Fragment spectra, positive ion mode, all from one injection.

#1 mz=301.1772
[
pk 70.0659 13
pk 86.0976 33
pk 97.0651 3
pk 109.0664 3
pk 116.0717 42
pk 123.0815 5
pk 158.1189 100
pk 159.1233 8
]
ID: C14H25N2O5+; most likely C14H24N2O5 as [M+H]+. No structure assigned. Class: Carboxylic acids and derivatives. It comes off at 226 s.
Chance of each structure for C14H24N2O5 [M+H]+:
  CCC(C)C(NC(=O)C(C)O)C(=O)N1CCCC1C(=O)O (in silico): 0.14
  not listed: 0.86
Peak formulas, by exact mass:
  158.1189 C8H16NO2+ (C6H9NO3 lost)
  123.0815 C8H11O+ (C6H14N2O4 lost)
  116.0717 C5H10NO2+ (C9H15NO3 lost)
  86.0976 C5H12N+
  70.0659 C4H8N+

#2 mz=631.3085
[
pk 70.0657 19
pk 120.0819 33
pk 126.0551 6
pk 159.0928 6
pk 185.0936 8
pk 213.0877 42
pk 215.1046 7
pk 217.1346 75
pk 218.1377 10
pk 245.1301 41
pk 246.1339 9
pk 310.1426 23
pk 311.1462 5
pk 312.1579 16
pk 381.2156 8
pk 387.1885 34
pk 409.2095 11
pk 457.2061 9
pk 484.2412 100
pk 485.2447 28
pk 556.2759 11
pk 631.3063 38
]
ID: C30H43N6O9+; most likely C30H42N6O9 as [M+H]+. No structure assigned. Class: Polypeptides. It comes off at 237 s.
Chance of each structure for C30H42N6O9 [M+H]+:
  CC(C)C(NC(=O)C(CC(=O)O)NC(=O)C1CCCN1C(=O)C1CCCN1C(=O)C(N)Cc1ccccc1)C(=O)NCC(=O)O (in silico): 0.23
  not listed: 0.77
Peak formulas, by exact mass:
  631.3063 precursor
  312.1579 C14H22N3O5+
  310.1426 C14H20N3O5+
  245.1301 C14H17N2O2+
  217.1346 C13H17N2O+
  213.0877 C9H13N2O4+
  185.0936 C8H13N2O3+
  159.0928 C10H11N2+
  126.0551 C6H8NO2+
  120.0819 C8H10N+
  70.0657 C4H8N+

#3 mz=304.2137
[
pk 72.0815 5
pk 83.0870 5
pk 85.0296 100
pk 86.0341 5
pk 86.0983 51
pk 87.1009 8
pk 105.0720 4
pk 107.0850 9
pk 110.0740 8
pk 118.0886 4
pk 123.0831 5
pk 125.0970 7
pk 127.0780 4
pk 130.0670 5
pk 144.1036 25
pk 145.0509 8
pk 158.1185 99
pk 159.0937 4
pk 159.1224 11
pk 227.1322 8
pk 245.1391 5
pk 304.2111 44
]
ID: Lipid: CAR 8:0;O (C15H29NO5, [M+H]+). It comes off at 229 s.
Peak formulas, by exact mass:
  304.2111 precursor
  245.1391 C12H21O5+ (C3H9N lost)
  158.1185 C8H16NO2+ (C7H14O3 lost)
  145.0509 C6H9O4+ (C9H21NO lost)
  144.1036 C7H14NO2+ (C8H16O3 lost)
  130.0670 C9H8N+ (C6H22O5 lost)
  125.0970 C8H13O+ (C7H17NO4 lost)
  86.0983 C5H12N+
  85.0296 C4H5O2+
  83.0870 C6H11+
  72.0815 C4H10N+

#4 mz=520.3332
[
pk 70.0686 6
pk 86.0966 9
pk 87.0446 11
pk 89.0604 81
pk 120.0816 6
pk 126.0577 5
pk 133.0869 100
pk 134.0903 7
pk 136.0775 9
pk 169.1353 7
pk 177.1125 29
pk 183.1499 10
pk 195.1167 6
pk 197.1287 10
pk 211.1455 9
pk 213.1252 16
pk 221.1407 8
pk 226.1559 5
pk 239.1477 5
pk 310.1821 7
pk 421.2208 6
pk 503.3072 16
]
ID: Composition C22H50NO12+; not identified further. Class: Organooxygen compounds. It comes off at 224 s.
Peak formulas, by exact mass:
  503.3072 C22H47O12+ (NH3 lost)
  221.1407 C10H21O5+
  177.1125 C8H17O4+
  133.0869 C6H13O3+
  89.0604 C4H9O2+
  87.0446 C4H7O2+

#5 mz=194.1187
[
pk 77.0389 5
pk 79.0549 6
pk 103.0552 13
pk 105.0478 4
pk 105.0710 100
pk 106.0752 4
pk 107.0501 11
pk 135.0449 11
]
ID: Composition C11H16NO2+; not identified further. It comes off at 227 s.
Peak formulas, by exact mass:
  135.0449 C8H7O2+ (C3H9N lost)
  107.0501 C7H7O+ (C4H9NO lost)
  105.0710 C8H9+ (C3H7NO2 lost)
  103.0552 C8H7+ (C3H9NO2 lost)
  79.0549 C6H7+ (C5H9NO2 lost)
  77.0389 C6H5+ (C5H11NO2 lost)

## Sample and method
Source given for the study: Homo sapiens
Mass spectrometer: maXis
Material: pork.salami
Extract: ethanol
Method: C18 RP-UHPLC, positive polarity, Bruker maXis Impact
Dataset: CIAO C18-LC-MS/MS Positive Polarity
